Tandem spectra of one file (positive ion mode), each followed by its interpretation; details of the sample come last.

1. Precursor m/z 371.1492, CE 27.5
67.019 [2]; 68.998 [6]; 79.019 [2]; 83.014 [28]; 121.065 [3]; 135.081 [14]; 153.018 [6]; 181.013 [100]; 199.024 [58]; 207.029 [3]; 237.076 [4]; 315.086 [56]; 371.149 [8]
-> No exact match. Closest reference: 5,7-dihydroxy-2-(4-methoxyphenyl)-6-(3-methylbut-2-enyl)-2,3-dihydrochromen-4-one, COc1ccc(C2CC(=O)c3c(cc(O)c(CC=C(C)C)c3O)O2)cc1 ([M+H]+ 355.1540), shifted by +15.9949 (+O). That gives C21H22O6 ([M+H]+). The formula is firmer than the structure.
Peaks: m/z 371.149 C21H23O6+ precursor; m/z 315.086 C17H15O6+; m/z 237.076 C12H13O5+; m/z 207.029 C10H7O5+; m/z 199.024 C8H7O6+; m/z 181.013 C8H5O5+; m/z 153.018 C7H5O4+; m/z 135.081 C9H11O+; m/z 121.065 C8H9O+; m/z 83.014 C4H3O2+; m/z 79.019 C5H3O+; m/z 68.998 C3HO2+; m/z 67.019 C4H3O+

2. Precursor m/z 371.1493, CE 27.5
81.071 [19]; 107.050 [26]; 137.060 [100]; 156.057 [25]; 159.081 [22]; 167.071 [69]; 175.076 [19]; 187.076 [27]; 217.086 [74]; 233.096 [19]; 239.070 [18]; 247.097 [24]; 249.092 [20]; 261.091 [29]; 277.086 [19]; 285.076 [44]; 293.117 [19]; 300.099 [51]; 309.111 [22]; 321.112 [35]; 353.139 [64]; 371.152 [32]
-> The ion is C21H23O6+.
Peaks: m/z 371.152 C21H23O6+ precursor; m/z 353.139 C21H21O5+; m/z 321.112 C20H17O4+; m/z 300.099 C17H16O5+•; m/z 293.117 C19H17O3+; m/z 285.076 C16H13O5+; m/z 277.086 C18H13O3+; m/z 261.091 C18H13O2+; m/z 249.092 C17H13O2+; m/z 247.097 C14H15O4+; m/z 239.070 C15H11O3+; m/z 233.096 C17H13O+; m/z 217.086 C13H13O3+; m/z 187.076 C12H11O2+; m/z 175.076 C11H11O2+; m/z 167.071 C9H11O3+; m/z 159.081 C11H11O+; m/z 156.057 C11H8O+•; m/z 137.060 C8H9O2+; m/z 107.050 C7H7O+; m/z 81.071 C6H9+

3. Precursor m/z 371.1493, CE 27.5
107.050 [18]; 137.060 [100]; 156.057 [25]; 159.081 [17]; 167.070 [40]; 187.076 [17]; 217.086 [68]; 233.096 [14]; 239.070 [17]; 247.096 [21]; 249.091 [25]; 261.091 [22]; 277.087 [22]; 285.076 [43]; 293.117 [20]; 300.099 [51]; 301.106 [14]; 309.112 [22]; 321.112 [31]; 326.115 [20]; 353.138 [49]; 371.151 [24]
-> The ion is C21H23O6+.
Peaks: m/z 371.151 C21H23O6+ precursor; m/z 353.138 C21H21O5+; m/z 326.115 C19H18O5+•; m/z 321.112 C20H17O4+; m/z 309.112 C19H17O4+; m/z 300.099 C17H16O5+•; m/z 293.117 C19H17O3+; m/z 285.076 C16H13O5+; m/z 277.087 C18H13O3+; m/z 261.091 C18H13O2+; m/z 249.091 C17H13O2+; m/z 247.096 C14H15O4+; m/z 239.070 C15H11O3+; m/z 233.096 C17H13O+; m/z 217.086 C13H13O3+; m/z 187.076 C12H11O2+; m/z 167.070 C9H11O3+; m/z 159.081 C11H11O+; m/z 156.057 C11H8O+•; m/z 137.060 C8H9O2+; m/z 107.050 C7H7O+

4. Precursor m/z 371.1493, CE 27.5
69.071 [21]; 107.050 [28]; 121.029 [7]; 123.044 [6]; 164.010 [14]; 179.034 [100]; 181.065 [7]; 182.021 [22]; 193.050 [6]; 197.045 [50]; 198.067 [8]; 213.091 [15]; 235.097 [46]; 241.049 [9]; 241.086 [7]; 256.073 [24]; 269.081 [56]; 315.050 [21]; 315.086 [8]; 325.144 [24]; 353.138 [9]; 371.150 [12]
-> The ion is C21H23O6+.
Peaks: m/z 371.150 C21H23O6+ precursor; m/z 353.138 C21H21O5+; m/z 325.144 C20H21O4+; m/z 315.086 C17H15O6+; m/z 269.081 C16H13O4+; m/z 256.073 C15H12O4+•; m/z 241.086 C15H13O3+; m/z 241.049 C14H9O4+; m/z 235.097 C13H15O4+; m/z 213.091 C14H13O2+; m/z 197.045 C9H9O5+; m/z 193.050 C10H9O4+; m/z 182.021 C8H6O5+•; m/z 181.065 C13H9O+; m/z 179.034 C9H7O4+; m/z 123.044 C7H7O2+; m/z 121.029 C7H5O2+; m/z 107.050 C7H7O+; m/z 69.071 C5H9+

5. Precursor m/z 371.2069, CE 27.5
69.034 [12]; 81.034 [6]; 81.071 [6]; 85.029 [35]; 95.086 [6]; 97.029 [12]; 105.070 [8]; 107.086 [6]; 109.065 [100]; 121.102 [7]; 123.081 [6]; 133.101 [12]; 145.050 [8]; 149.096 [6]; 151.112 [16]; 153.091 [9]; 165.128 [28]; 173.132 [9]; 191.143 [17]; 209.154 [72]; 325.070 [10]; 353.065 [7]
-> The ion is C19H31O7+.
Peaks: m/z 209.154 C13H21O2+; m/z 191.143 C13H19O+; m/z 173.132 C13H17+; m/z 165.128 C11H17O+; m/z 153.091 C9H13O2+; m/z 151.112 C10H15O+; m/z 149.096 C10H13O+; m/z 145.050 C6H9O4+; m/z 133.101 C10H13+; m/z 123.081 C8H11O+; m/z 121.102 C9H13+; m/z 109.065 C7H9O+; m/z 107.086 C8H11+; m/z 105.070 C8H9+; m/z 97.029 C5H5O2+; m/z 95.086 C7H11+; m/z 85.029 C4H5O2+; m/z 81.071 C6H9+; m/z 81.034 C5H5O+; m/z 69.034 C4H5O+

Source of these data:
Species named by the depositors: Rhynchosia volubilis
Acquired on: Q Exactive
Dataset: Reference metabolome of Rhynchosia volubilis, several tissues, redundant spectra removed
